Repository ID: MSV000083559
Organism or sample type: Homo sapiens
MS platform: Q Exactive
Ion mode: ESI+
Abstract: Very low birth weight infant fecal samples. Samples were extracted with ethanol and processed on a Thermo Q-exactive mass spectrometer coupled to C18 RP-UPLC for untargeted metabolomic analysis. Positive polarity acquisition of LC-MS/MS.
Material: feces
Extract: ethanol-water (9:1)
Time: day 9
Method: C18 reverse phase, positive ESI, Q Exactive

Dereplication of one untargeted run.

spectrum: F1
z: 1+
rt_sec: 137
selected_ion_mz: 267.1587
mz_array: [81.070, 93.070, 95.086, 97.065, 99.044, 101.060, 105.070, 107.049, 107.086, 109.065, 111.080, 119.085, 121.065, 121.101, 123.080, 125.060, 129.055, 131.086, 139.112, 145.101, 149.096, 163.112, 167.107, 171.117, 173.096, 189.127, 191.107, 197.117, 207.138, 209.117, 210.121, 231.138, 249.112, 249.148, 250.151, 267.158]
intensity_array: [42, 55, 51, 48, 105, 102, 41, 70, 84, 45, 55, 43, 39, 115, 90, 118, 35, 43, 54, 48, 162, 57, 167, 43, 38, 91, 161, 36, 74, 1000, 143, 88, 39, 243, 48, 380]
ann: ["C6H9+ (loss of C9H14O4)", "C7H9+ (loss of C8H14O4)", "C7H11+ (loss of C8H12O4)", "C6H9O+ (loss of C9H14O3)", "C5H7O2+ (loss of C10H16O2)", "C5H9O2+ (loss of C10H14O2)", "C8H9+ (loss of C7H14O4)", "C7H7O+ (loss of C8H16O3)", "C8H11+ (loss of C7H12O4)", "C7H9O+ (loss of C8H14O3)", "C7H11O+ (loss of C8H12O3)", "C9H11+ (loss of C6H12O4)", null, "C9H13+ (loss of C6H10O4)", "C8H11O+ (loss of C7H12O3)", "C7H9O2+ (loss of C8H14O2)", null, "C10H11+ (loss of C5H12O4)", "C9H15O+ (loss of C6H8O3)", "C11H13+ (loss of C4H10O4)", "C10H13O+ (loss of C5H10O3)", "C11H15O+ (loss of C4H8O3)", "C10H15O2+ (loss of C5H8O2)", "C13H15+ (loss of C2H8O4)", null, "C13H17O+ (loss of C2H6O3)", "C12H15O2+ (loss of C3H8O2)", null, "C13H19O2+ (loss of C2H4O2)", "C12H17O3+ (loss of C3H6O)", null, "C15H19O2+ (loss of 2 H2O)", null, "C15H21O3+ (loss of H2O)", null, "C15H23O4+ (precursor)"]
Interpretation: The ion is C15H23O4+. (p = 1.00)

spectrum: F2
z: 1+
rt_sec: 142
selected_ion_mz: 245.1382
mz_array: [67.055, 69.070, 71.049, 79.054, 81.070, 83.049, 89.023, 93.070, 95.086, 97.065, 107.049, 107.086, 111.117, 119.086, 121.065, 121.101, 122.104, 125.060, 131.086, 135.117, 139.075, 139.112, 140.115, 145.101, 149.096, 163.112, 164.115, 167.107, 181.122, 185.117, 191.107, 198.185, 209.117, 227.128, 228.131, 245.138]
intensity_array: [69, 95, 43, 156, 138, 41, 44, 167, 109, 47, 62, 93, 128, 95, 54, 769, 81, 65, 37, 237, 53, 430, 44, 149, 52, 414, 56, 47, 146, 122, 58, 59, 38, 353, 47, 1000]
ann: ["C5H7+ (loss of C7H14O5)", "C5H9+ (loss of C7H12O5)", "C4H7O+ (loss of C8H14O4)", "C6H7+ (loss of C6H14O5)", "C6H9+ (loss of C6H12O5)", "C5H7O+ (loss of C7H14O4)", "C3H5O3+ (loss of C9H16O2)", "C7H9+ (loss of C5H12O5)", "C7H11+ (loss of C5H10O5)", "C6H9O+ (loss of C6H12O4)", "C7H7O+ (loss of C5H14O4)", "C8H11+ (loss of C4H10O5)", "C8H15+ (loss of C4H6O5)", "C9H11+ (loss of C3H10O5)", "C8H9O+ (loss of C4H12O4)", "C9H13+ (loss of C3H8O5)", null, "C7H9O2+ (loss of C5H12O3)", "C10H11+ (loss of C2H10O5)", "C10H15+ (loss of C2H6O5)", "C8H11O2+ (loss of C4H10O3)", "C9H15O+ (loss of C3H6O4)", null, "C11H13+ (loss of CH8O5)", "C10H13O+ (loss of C2H8O4)", "C11H15O+ (loss of CH6O4)", null, "C10H15O2+ (loss of C2H6O3)", "C11H17O2+ (loss of CH2O2 + H2O)", "C10H17O3+ (loss of C2H4O2)", "C12H15O2+ (loss of 3 H2O)", null, "C12H17O3+ (loss of 2 H2O)", "C12H19O4+ (loss of H2O)", null, "C12H21O5+ (precursor)"]
Interpretation: C12H21O5+; most likely C12H20O5 as [M+H]+. No structure assigned. (p = 0.94).
Chance of each structure for C12H20O5 [M+H]+: Pandangolide 1a, CC1CCCCCC(O)C(=O)C(O)CC(=O)O1 (0.09); 6-[5-(carboxymethyl)oxolan-2-yl]hexanoic acid, O=C(O)CCCCCC1CCC(CC(=O)O)O1 (0.05); O=C(O)CCCCCCCC1OC(=O)CC1O (0.03); something else (0.83)

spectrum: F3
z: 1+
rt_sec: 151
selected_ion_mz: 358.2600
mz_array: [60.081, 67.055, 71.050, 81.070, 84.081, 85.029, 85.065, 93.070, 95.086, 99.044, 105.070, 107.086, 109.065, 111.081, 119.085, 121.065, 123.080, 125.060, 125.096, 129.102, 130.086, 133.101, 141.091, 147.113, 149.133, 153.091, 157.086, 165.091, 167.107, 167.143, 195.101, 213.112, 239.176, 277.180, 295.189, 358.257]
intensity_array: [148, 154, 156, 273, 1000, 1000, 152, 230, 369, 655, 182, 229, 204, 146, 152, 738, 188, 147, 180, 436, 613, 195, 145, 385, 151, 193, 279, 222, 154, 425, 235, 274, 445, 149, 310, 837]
ann: ["C3H10N+", "C5H7+", "C4H7O+", "C6H9+", "C5H10N+", "C4H5O2+", "C5H9O+", "C7H9+", "C7H11+", "C5H7O2+", "C8H9+", "C8H11+", "C7H9O+", "C7H11O+", "C9H11+", "C8H9O+", "C8H11O+", "C7H9O2+", "C8H13O+", null, "C6H12NO2+", "C10H13+", "C8H13O2+", null, "C11H17+", "C9H13O2+", "C8H13O3+", "C10H13O2+ (loss of C9H23NO3)", "C10H15O2+ (loss of C9H21NO3)", "C11H19O+ (loss of C8H17NO4)", "C11H15O3+ (loss of C8H21NO2)", "C11H17O4+ (loss of C8H19NO)", null, "C17H25O3+ (loss of C2H11NO2)", "C17H27O4+ (loss of C2H9NO)", "C19H36NO5+ (precursor)"]
Interpretation: Level 3: CAR 12:1;O | C19H35NO5 | [M+H]+.

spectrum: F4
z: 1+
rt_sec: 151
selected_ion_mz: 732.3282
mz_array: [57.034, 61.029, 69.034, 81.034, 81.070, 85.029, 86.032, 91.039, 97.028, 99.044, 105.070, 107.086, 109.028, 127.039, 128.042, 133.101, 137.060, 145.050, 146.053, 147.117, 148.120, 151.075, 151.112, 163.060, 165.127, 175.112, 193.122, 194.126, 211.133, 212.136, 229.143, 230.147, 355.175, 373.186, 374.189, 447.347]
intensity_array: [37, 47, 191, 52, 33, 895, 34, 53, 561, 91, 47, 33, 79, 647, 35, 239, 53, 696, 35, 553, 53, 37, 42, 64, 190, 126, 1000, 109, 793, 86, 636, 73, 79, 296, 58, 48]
ann: [null, "C2H5O2+", "C4H5O+", "C5H5O+", null, "C4H5O2+", null, "C3H7O3+", "C5H5O2+", "C5H7O2+", "C8H9+", null, "C6H5O2+", "C6H7O3+", null, "C10H13+", "C8H9O2+", "C6H9O4+", null, "C11H15+", null, null, "C10H15O+", "C6H11O5+", "C11H17O+", "C12H15O+", "C12H17O2+", null, "C12H19O3+", null, "C12H21O4+", null, "C18H27O7+", "C18H29O8+", null, null]
Interpretation: C30H54NO19+; most likely C30H50O19 as [M+NH4]+. No structure assigned. (p = 0.95)

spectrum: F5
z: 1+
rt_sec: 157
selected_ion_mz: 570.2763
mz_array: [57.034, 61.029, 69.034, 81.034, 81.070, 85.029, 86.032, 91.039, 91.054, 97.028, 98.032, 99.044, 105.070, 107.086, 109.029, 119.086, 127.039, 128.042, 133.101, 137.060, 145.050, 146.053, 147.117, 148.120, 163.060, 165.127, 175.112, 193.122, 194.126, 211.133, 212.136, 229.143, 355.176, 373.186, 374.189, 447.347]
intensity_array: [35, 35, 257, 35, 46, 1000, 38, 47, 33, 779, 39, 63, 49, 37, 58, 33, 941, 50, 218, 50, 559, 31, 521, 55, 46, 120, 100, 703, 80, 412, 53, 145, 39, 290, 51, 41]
ann: [null, null, "C4H5O+", null, "C6H9+", "C4H5O2+", null, "C3H7O3+", null, "C5H5O2+", null, "C5H7O2+", "C8H9+", null, "C6H5O2+", null, "C6H7O3+", null, "C10H13+", "C8H9O2+", "C6H9O4+", null, "C11H15+", null, "C6H11O5+", "C11H17O+", "C12H15O+", "C12H17O2+", null, "C12H19O3+", null, "C12H21O4+", null, "C18H29O8+ (loss of C6H15NO6)", null, null]
Interpretation: C24H44NO14+; most likely C24H40O14 as [M+NH4]+. No structure assigned. (p = 0.99)

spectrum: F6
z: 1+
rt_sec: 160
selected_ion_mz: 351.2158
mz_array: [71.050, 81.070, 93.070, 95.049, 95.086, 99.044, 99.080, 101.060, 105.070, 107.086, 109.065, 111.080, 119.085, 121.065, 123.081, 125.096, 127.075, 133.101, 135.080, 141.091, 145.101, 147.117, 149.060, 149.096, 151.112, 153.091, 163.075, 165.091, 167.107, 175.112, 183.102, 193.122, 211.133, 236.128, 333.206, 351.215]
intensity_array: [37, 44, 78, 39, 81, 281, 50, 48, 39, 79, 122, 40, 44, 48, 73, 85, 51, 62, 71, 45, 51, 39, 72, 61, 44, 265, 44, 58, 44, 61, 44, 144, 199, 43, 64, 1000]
ann: ["C4H7O+", "C6H9+", "C7H9+", "C6H7O+", "C7H11+", "C5H7O2+", "C6H11O+", "C5H9O2+", "C8H9+", "C8H11+", "C7H9O+", "C7H11O+", "C9H11+", "C8H9O+", "C8H11O+", "C8H13O+", "C7H11O2+", "C10H13+", "C9H11O+", "C8H13O2+", "C11H13+", "C11H15+", "C9H9O2+", "C10H13O+", "C10H15O+", "C9H13O2+ (loss of C11H18O3)", "C10H11O2+ (loss of C10H20O3)", "C10H13O2+ (loss of C10H18O3)", "C10H15O2+ (loss of C10H16O3)", "C12H15O+ (loss of C8H16O4)", "C10H15O3+ (loss of C10H16O2)", "C12H17O2+ (loss of C8H14O3)", "C12H19O3+ (loss of C8H12O2)", null, "C20H29O4+ (loss of H2O)", "C20H31O5+ (precursor)"]
Interpretation: C20H31O5+; most likely C20H30O5 as [M+H]+. No structure assigned. (p = 0.73)

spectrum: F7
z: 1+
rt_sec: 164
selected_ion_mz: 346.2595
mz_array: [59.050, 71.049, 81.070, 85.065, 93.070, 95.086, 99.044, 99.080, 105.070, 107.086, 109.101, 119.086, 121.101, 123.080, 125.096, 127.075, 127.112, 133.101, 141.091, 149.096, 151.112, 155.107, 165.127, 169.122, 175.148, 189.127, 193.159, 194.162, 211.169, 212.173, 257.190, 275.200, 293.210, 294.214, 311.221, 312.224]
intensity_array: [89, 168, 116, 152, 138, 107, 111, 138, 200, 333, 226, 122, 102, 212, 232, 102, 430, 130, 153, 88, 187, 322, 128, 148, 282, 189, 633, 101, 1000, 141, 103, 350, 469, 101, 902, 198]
ann: ["C3H7O+", "C4H7O+", "C6H9+", "C5H9O+", "C7H9+", "C7H11+", "C5H7O2+", "C6H11O+", "C8H9+", "C8H11+", "C8H13+", "C9H11+", "C9H13+", "C8H11O+", "C8H13O+", "C7H11O2+", "C8H15O+", "C10H13+", "C8H13O2+", "C10H13O+ (loss of C8H23NO4)", "C10H15O+ (loss of C8H21NO4)", "C9H15O2+ (loss of C9H21NO3)", "C11H17O+ (loss of C7H19NO4)", "C10H17O2+ (loss of C8H19NO3)", "C13H19+ (loss of C5H17NO5)", "C13H17O+ (loss of C5H19NO4)", null, null, "C13H23O2+ (loss of C5H13NO3)", null, "C18H25O+ (loss of H11NO4)", "C18H27O2+ (loss of H9NO3)", "C18H29O3+ (loss of 2 H2O + NH3)", null, "C18H31O4+ (loss of H2O + NH3)", null]
Interpretation: C18H36NO5+; most likely C18H32O5 as [M+NH4]+. No structure assigned. (p = 0.92)

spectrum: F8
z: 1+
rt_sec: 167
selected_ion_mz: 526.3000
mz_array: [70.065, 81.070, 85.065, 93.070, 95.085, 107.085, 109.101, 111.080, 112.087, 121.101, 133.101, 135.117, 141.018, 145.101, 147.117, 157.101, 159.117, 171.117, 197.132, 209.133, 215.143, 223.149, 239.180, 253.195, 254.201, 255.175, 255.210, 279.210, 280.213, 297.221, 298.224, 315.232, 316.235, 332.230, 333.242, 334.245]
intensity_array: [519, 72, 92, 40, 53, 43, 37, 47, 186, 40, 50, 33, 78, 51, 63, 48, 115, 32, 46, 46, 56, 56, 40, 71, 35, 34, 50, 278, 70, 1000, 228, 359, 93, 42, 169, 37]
ann: [null, "C6H9+", "C5H9O+", "C7H9+", "C7H11+", "C8H11+", null, "C7H11O+", null, null, "C10H13+", null, "C6H5O4+", "C11H13+", "C11H15+", "C12H13+", "C12H15+", null, "C15H17+", "C16H17+", "C15H19O+", "C17H19+", "C18H23+", "C19H25+", null, null, "C19H27+", "C21H27+", null, "C21H29O+", null, "C21H31O2+", null, null, "C21H33O3+ (loss of C6H11NO6)", null]
Interpretation: The ion is C27H44NO9+. Likely class: Steroids and steroid derivatives. (p = 0.99)

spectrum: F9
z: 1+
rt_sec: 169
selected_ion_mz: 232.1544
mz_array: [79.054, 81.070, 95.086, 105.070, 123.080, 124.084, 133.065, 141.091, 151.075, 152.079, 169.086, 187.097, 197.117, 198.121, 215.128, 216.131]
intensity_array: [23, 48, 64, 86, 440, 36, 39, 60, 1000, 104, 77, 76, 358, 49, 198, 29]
ann: [null, "C6H9+ (loss of C5H13NO4)", "C7H11+ (loss of C4H11NO4)", "C8H9+ (loss of C3H13NO4)", "C8H11O+ (loss of C3H11NO3)", null, null, "C8H13O2+ (loss of C3H9NO2)", "C9H11O2+ (loss of C2H11NO2)", null, "C9H13O3+ (loss of C2H9NO)", "C9H15O4+ (loss of C2H7N)", "C11H17O3+ (loss of H2O + NH3)", null, "C11H19O4+ (loss of NH3)", null]
Interpretation: The ion is C11H22NO4+. (p = 1.00)

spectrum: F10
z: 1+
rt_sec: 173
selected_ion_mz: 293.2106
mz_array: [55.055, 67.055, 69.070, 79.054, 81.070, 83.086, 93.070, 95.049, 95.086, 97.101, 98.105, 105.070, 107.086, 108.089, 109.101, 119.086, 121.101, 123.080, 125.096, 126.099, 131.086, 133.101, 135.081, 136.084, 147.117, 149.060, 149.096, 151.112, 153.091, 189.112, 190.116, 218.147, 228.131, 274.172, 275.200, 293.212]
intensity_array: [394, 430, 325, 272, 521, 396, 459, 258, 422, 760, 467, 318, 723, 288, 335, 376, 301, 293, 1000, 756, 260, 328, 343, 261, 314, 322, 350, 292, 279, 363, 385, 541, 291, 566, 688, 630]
ann: ["C4H7+", "C5H7+", "C5H9+", "C6H7+", "C6H9+", "C6H11+", "C7H9+", "C6H7O+ (loss of C12H22O2)", "C7H11+ (loss of C11H18O3)", "C7H13+ (loss of C11H16O3)", null, "C8H9+ (loss of C10H20O3)", "C8H11+ (loss of C10H18O3)", null, "C8H13+ (loss of C10H16O3)", "C9H11+ (loss of C9H18O3)", "C9H13+ (loss of C9H16O3)", "C8H11O+ (loss of C10H18O2)", "C8H13O+ (loss of C10H16O2)", null, "C10H11+ (loss of C8H18O3)", "C10H13+ (loss of C8H16O3)", "C9H11O+ (loss of C9H18O2)", null, "C11H15+ (loss of C7H14O3)", "C9H9O2+ (loss of C9H20O)", "C10H13O+ (loss of C8H16O2)", "C10H15O+ (loss of C8H14O2)", "C9H13O2+ (loss of C9H16O)", null, null, null, null, null, "C18H27O2+ (loss of H2O)", "C18H29O3+ (precursor)"]
Interpretation: The ion is C18H29O3+. Likely class: Fatty Acyls. (p = 1.00).
Chance of each structure: 10-OPDA, CCC=CCC1C=CC(=O)C1CCCCCCCC(=O)O as [M+H]+ (0.09); 8-(3-hydroxy-5-oxo-2-pent-2-enylcyclopentyl)octanoic acid, CCC=CCC1C(O)CC(=O)C1CCCCCCCC(=O)O as [M+H-H2O]+ (0.04); something else (0.87)

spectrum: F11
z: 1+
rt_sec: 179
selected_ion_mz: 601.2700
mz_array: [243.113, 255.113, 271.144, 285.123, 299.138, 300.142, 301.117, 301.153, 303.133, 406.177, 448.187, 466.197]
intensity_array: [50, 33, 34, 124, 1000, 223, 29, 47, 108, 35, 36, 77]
ann: ["C14H15N2O2+", null, null, "C16H17N2O3+", "C17H19N2O3+", null, null, "C17H21N2O3+", "C16H19N2O4+", null, null, "C25H28N3O6+ (loss of C8H9NO)"]
Interpretation: C33H37N4O7+; most likely C33H36N4O7 as [M+H]+. No structure assigned. Likely class: Tetrapyrroles and derivatives. (p = 0.94)

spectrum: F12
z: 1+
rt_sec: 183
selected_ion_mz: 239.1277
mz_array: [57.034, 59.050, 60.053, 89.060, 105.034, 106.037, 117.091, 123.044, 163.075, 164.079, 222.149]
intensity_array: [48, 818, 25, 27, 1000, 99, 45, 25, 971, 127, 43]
ann: ["C3H5O+ (loss of C10H14O3)", "C3H7O+ (loss of C10H12O3)", null, null, "C7H5O+ (loss of C6H14O3)", null, "C6H13O2+ (loss of C7H6O2)", null, "C10H11O2+ (loss of C3H8O2)", null, null]
Interpretation: C13H19O4+; most likely C13H18O4 as [M+H]+. No structure assigned. Likely class: Benzene and substituted derivatives. (p = 0.97).
Chance of each structure for C13H18O4 [M+H]+: 1-(2-hydroxypropoxy)propan-2-yl benzoate, CC(O)COCC(C)OC(=O)c1ccccc1 (0.10); something else (0.90)

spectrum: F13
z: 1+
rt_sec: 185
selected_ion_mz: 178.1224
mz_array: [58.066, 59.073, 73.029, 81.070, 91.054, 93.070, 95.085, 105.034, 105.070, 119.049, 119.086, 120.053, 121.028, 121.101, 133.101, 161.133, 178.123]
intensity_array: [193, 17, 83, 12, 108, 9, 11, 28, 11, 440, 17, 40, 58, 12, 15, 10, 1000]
ann: ["C3H8N+ (loss of C8H8O)", null, null, null, "C7H7+ (loss of C4H9NO)", null, null, "C7H5O+ (loss of C4H11N)", null, "C8H7O+ (loss of C3H9N)", null, null, null, null, null, null, "C11H16NO+ (precursor)"]
Interpretation: The ion is C11H16NO+. (p = 1.00).
Chance of each structure for C11H16NO [M]+: (2-formylphenyl)methyl-trimethylazanium, C[N+](C)(C)Cc1ccccc1C=O (0.16); trimethyl(phenacyl)azanium, C[N+](C)(C)CC(=O)c1ccccc1 (0.09); (3-formylphenyl)methyl-trimethylazanium, C[N+](C)(C)Cc1cccc(C=O)c1 (0.06); something else (0.69)

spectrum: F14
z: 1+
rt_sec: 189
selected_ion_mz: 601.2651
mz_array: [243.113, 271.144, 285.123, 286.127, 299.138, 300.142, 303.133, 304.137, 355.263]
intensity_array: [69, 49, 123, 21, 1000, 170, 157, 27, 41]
ann: ["C14H15N2O2+", "C16H19N2O2+", "C16H17N2O3+", null, "C17H19N2O3+", null, "C16H19N2O4+", null, null]
Interpretation: C33H37N4O7+; most likely C33H36N4O7 as [M+H]+. No structure assigned. Likely class: Tetrapyrroles and derivatives. (p = 0.95)

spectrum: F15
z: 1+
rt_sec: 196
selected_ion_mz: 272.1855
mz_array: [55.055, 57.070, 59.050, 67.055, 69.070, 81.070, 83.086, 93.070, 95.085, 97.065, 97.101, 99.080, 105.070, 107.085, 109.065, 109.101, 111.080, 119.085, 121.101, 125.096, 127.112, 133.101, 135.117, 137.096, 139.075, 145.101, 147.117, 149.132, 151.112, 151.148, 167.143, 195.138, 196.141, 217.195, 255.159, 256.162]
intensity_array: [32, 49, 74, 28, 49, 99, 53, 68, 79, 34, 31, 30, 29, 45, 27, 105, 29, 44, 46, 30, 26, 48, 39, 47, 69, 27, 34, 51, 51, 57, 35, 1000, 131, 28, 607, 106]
ann: [null, "C4H9+", "C3H7O+", null, "C5H9+", "C6H9+ (loss of C8H17NO4)", "C6H11+ (loss of C8H15NO4)", "C7H9+ (loss of C7H17NO4)", "C7H11+ (loss of C7H15NO4)", null, null, null, null, "C8H11+ (loss of C6H15NO4)", null, "C8H13+ (loss of C6H13NO4)", null, "C9H11+ (loss of C5H15NO4)", "C9H13+ (loss of C5H13NO4)", null, null, "C10H13+ (loss of C4H13NO4)", null, "C9H13O+ (loss of C5H13NO3)", "C8H11O2+ (loss of C6H15NO2)", null, null, "C11H17+ (loss of C3H9NO4)", "C10H15O+ (loss of C4H11NO3)", "C11H19+ (loss of C3H7NO4)", null, "C12H19O2+ (loss of C2H7NO2)", null, null, "C14H23O4+ (loss of NH3)", null]
Interpretation: The ion is C14H26NO4+. (p = 1.00)

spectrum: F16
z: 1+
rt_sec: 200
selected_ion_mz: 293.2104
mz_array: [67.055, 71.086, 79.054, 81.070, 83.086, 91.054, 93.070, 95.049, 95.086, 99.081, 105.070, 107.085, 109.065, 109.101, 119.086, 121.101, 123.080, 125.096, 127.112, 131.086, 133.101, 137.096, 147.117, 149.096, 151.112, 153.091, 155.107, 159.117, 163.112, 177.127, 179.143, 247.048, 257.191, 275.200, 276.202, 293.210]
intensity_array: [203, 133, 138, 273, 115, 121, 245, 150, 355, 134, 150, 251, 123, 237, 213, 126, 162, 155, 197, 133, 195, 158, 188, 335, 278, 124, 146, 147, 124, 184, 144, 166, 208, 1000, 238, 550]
ann: ["C5H7+", "C5H11+", "C6H7+", "C6H9+", "C6H11+", "C7H7+", "C7H9+", "C6H7O+ (loss of C12H22O2)", "C7H11+ (loss of C11H18O3)", "C6H11O+ (loss of C12H18O2)", "C8H9+ (loss of C10H20O3)", "C8H11+ (loss of C10H18O3)", "C7H9O+ (loss of C11H20O2)", "C8H13+ (loss of C10H16O3)", "C9H11+ (loss of C9H18O3)", "C9H13+ (loss of C9H16O3)", "C8H11O+ (loss of C10H18O2)", "C8H13O+ (loss of C10H16O2)", "C8H15O+ (loss of C10H14O2)", "C10H11+ (loss of C8H18O3)", "C10H13+ (loss of C8H16O3)", "C9H13O+ (loss of C9H16O2)", "C11H15+ (loss of C7H14O3)", "C10H13O+ (loss of C8H16O2)", "C10H15O+ (loss of C8H14O2)", "C9H13O2+ (loss of C9H16O)", "C9H15O2+ (loss of C9H14O)", "C12H15+ (loss of C6H14O3)", "C11H15O+ (loss of C7H14O2)", "C12H17O+ (loss of C6H12O2)", "C12H19O+ (loss of C6H10O2)", null, "C18H25O+ (loss of 2 H2O)", "C18H27O2+ (loss of H2O)", null, "C18H29O3+ (precursor)"]
Interpretation: The ion is C18H29O3+. Likely class: Fatty Acyls. (p = 1.00)

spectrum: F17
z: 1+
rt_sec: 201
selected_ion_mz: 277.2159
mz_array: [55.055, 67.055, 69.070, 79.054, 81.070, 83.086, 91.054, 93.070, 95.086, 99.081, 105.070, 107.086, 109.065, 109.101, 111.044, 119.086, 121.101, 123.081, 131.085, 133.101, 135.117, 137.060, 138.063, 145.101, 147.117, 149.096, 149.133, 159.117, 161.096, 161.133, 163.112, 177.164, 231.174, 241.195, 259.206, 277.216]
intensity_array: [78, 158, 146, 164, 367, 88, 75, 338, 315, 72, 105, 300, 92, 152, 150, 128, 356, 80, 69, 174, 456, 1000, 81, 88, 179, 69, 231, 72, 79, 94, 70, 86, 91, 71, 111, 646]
ann: ["C4H7+", "C5H7+", "C5H9+", "C6H7+ (loss of C12H22O2)", "C6H9+ (loss of C12H20O2)", "C6H11+ (loss of C12H18O2)", "C7H7+ (loss of C11H22O2)", "C7H9+ (loss of C11H20O2)", "C7H11+ (loss of C11H18O2)", "C6H11O+ (loss of C12H18O)", "C8H9+ (loss of C10H20O2)", "C8H11+ (loss of C10H18O2)", "C7H9O+ (loss of C11H20O)", "C8H13+ (loss of C10H16O2)", "C6H7O2+ (loss of C12H22)", "C9H11+ (loss of C9H18O2)", "C9H13+ (loss of C9H16O2)", "C8H11O+ (loss of C10H18O)", "C10H11+ (loss of C8H18O2)", "C10H13+ (loss of C8H16O2)", "C10H15+ (loss of C8H14O2)", "C8H9O2+ (loss of C10H20)", null, "C11H13+ (loss of C7H16O2)", "C11H15+ (loss of C7H14O2)", "C10H13O+ (loss of C8H16O)", "C11H17+ (loss of C7H12O2)", "C12H15+ (loss of C6H14O2)", "C11H13O+ (loss of C7H16O)", "C12H17+ (loss of C6H12O2)", "C11H15O+ (loss of C7H14O)", "C13H21+ (loss of C5H8O2)", "C16H23O+ (loss of C2H6O)", "C18H25+ (loss of 2 H2O)", "C18H27O+ (loss of H2O)", "C18H29O2+ (precursor)"]
Interpretation: The ion is C18H29O2+. Likely class: Fatty Acyls. (p = 1.00)

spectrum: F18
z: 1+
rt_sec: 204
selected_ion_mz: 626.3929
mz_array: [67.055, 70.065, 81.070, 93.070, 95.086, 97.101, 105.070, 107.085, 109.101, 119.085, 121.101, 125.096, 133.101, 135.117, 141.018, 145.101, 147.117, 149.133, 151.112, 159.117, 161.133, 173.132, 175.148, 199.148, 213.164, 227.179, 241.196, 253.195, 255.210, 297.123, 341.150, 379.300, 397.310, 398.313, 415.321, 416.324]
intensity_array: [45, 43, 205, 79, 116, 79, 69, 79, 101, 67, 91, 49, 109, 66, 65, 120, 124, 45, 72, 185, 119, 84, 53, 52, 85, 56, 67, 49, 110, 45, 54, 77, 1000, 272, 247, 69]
ann: ["C5H7+", null, "C6H9+", "C7H9+", "C7H11+", "C7H13+", "C8H9+", "C8H11+", "C8H13+", "C9H11+", "C9H13+", "C8H13O+", "C10H13+", "C10H15+", "C6H5O4+", "C11H13+", "C11H15+", "C11H17+", "C10H15O+", "C12H15+", "C12H17+", "C13H17+", "C13H19+", "C15H19+", "C16H21+", "C17H23+", "C18H25+", "C19H25+", "C19H27+", null, null, null, "C27H41O2+", null, "C27H43O3+", null]
Interpretation: C33H56NO10+; most likely C33H52O10 as [M+NH4]+. No structure assigned. (p = 0.94)
